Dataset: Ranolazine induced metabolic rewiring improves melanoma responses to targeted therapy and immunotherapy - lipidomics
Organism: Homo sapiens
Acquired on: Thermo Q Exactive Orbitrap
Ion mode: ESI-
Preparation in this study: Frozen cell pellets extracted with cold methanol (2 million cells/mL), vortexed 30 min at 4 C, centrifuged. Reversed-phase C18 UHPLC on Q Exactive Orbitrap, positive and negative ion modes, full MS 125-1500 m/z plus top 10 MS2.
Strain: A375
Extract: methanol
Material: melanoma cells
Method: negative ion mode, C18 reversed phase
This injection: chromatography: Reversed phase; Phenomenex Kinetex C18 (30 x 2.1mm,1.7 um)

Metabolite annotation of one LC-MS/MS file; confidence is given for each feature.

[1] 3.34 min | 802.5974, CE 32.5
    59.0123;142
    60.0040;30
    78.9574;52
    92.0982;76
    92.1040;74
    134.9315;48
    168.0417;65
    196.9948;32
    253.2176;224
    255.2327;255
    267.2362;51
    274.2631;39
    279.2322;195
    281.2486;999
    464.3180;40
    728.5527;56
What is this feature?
Ion formula C44H85NO9P-; adduct and structure open. Class: Glycerophospholipids. (p = 0.97).
Peak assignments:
- 253.2176 C16H29O2-
- 255.2327 C16H31O2-
- 279.2322 C18H31O2-
- 281.2486 C18H33O2-

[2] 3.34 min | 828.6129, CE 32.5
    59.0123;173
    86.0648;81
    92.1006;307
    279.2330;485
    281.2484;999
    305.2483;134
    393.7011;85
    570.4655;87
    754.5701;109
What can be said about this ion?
Ion formula C46H87NO9P-; adduct and structure open. This ion alone may not settle the call. (p = 0.98).
Peak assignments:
- 279.2330 C18H31O2-
- 281.2484 C18H33O2-
- 305.2483 C20H33O2-
- 570.4655 C33H65NO4P-

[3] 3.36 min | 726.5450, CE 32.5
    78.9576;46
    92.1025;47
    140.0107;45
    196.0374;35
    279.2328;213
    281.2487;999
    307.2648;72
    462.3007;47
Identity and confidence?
Likely formula C41H78NO7P ([M-H]-, ion C41H77NO7P-). Class: Glycerophospholipids. (p = 0.95).
Peak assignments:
- 279.2328 C18H31O2-
- 281.2487 C18H33O2-
- 307.2648 C20H35O2-

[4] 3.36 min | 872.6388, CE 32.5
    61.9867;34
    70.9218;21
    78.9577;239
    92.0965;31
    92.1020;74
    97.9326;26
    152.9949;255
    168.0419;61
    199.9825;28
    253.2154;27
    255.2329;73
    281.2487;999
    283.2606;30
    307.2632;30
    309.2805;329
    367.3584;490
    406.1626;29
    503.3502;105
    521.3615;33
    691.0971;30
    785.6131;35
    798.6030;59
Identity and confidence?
[M+CH3COO]- of PC 18:1_20:1, C46H88NO8P (rule-based lipid annotation).
Peak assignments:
- 152.9949 C3H6O5P-
- 255.2329 C16H31O2-
- 281.2487 C18H33O2-
- 309.2805 C20H37O2-
- 367.3584 C24H47O2-
- 503.3502 C27H52O6P-
- 798.6030 C45H85NO8P- (loss of C3H6O2)

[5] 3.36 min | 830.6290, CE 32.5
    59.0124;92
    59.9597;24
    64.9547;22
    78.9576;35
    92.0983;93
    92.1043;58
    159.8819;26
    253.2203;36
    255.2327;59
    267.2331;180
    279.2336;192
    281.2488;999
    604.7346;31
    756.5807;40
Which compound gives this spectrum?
Ion formula C46H89NO9P-; adduct and structure open. Class: Glycerophospholipids. (p = 0.92).
Peak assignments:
- 255.2327 C16H31O2-
- 267.2331 C17H31O2-
- 279.2336 C18H31O2-
- 281.2488 C18H33O2-

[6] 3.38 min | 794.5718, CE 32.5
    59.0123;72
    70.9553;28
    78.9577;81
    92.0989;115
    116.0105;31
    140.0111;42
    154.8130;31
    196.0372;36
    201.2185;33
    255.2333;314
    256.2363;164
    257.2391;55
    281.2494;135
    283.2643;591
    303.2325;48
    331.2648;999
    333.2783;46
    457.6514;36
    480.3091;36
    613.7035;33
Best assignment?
Level 3: PE 18:0_22:4 | C45H82NO8P | [M-H]-.
Peak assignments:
- 140.0111 C2H7NO4P-
- 255.2333 C16H31O2-
- 281.2494 C18H33O2-
- 283.2643 C18H35O2-
- 303.2325 C20H31O2-
- 331.2648 C22H35O2-

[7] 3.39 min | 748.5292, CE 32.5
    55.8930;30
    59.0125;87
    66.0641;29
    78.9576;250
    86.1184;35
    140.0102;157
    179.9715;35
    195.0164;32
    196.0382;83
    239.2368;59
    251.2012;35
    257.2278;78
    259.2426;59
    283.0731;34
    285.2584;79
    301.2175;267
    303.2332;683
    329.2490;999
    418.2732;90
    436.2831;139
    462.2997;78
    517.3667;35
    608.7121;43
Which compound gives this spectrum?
Likely formula C43H76NO7P ([M-H]-, ion C43H75NO7P-). Class: Glycerophospholipids. (p = 0.97).
Peak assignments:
- 196.0382 C5H11NO5P-
- 257.2278 C19H29-
- 259.2426 C19H31-
- 285.2584 C21H33-
- 301.2175 C20H29O2-
- 303.2332 C20H31O2-
- 329.2490 C22H33O2-
- 418.2732 C21H41NO5P-
- 436.2831 C21H43NO6P-
- 462.2997 C23H45NO6P-

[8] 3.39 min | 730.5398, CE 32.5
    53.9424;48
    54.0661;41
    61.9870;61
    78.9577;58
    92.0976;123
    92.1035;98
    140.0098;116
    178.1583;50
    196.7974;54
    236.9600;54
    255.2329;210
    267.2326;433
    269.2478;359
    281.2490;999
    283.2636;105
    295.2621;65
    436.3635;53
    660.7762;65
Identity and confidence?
Likely formula C40H78NO8P ([M-H]-, ion C40H77NO8P-). Class: Glycerophospholipids. (p = 0.97).
Peak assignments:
- 255.2329 C16H31O2-
- 267.2326 C17H31O2-
- 269.2478 C17H33O2-
- 281.2490 C18H33O2-
- 283.2636 C18H35O2-

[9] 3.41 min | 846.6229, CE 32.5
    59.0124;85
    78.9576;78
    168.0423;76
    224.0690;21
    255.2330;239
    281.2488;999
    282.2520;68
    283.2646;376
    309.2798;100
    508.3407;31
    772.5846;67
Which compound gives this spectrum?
[M+CH3COO]- of PC 18:0_18:1, C44H86NO8P (rule-based lipid annotation).
Peak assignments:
- 168.0423 C4H11NO4P-
- 255.2330 C16H31O2-
- 281.2488 C18H33O2-
- 283.2646 C18H35O2-
- 309.2798 C20H37O2-
- 772.5846 C43H83NO8P- (loss of C3H6O2)

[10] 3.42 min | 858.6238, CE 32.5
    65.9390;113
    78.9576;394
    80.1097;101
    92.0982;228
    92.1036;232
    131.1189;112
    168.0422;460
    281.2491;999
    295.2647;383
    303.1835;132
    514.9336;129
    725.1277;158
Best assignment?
Likely formula C46H88NO8P ([M+HCOO]-, ion C47H89NO10P-). Class: Glycerophospholipids. (p = 0.96).
Peak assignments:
- 168.0422 C4H11NO4P-
- 281.2491 C18H33O2-
- 295.2647 C19H35O2-
- 303.1835 C18H25NO3-•

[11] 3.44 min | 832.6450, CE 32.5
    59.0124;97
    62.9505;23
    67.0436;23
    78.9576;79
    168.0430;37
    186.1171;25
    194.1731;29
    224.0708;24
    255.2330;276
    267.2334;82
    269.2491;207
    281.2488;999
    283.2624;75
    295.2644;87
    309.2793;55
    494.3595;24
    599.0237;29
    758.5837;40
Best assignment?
Ion formula C46H91NO9P-; adduct and structure open. Class: Glycerophospholipids. (p = 0.91).
Peak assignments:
- 255.2330 C16H31O2-
- 267.2334 C17H31O2-
- 269.2491 C17H33O2-
- 281.2488 C18H33O2-
- 295.2644 C19H35O2-
- 309.2793 C20H37O2-

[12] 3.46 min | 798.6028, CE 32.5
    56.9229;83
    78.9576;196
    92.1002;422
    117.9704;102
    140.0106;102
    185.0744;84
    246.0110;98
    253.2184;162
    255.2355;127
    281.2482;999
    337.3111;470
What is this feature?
[M-H]- of PE 18:1_22:1, C45H86NO8P (rule-based lipid annotation).
Peak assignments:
- 117.9704 C2HNO3P-
- 140.0106 C6H4O4-•
- 281.2482 C18H33O2-
- 337.3111 C22H41O2-

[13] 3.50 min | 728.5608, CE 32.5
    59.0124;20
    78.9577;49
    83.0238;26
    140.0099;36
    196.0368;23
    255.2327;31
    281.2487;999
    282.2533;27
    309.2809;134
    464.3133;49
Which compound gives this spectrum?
Likely formula C41H80NO7P ([M-H]-, ion C41H79NO7P-). Class: Glycerophospholipids. (p = 0.98).
Peak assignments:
- 281.2487 C18H33O2-
- 309.2809 C20H37O2-
- 464.3133 C23H47NO6P-

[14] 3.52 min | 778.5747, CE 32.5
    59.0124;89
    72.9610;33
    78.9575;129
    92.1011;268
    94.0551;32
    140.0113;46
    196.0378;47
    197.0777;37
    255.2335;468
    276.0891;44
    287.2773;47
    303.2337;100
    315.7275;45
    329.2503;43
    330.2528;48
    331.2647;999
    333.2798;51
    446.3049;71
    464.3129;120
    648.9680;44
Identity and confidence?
Lipid PE O-40:5 (C45H82NO7P, [M-H]-); chains and positions are not fixed. (p = 0.91).
Peak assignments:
- 140.0113 C2H7NO4P-
- 196.0378 C5H11NO5P-
- 255.2335 C16H31O2-
- 303.2337 C20H31O2-
- 331.2647 C22H35O2-
- 333.2798 C22H37O2-
- 446.3049 C23H45NO5P-
- 464.3129 C23H47NO6P-

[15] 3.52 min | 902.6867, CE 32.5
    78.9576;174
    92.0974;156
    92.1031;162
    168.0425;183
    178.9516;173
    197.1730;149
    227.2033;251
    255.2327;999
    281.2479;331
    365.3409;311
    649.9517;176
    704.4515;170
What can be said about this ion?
Ion formula C50H97NO10P-; adduct and structure open. Class: Glycerophospholipids. (p = 0.90).
Peak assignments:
- 168.0425 C4H11NO4P-
- 255.2327 C16H31O2-
- 281.2479 C18H33O2-
- 704.4515 C36H67NO10P-
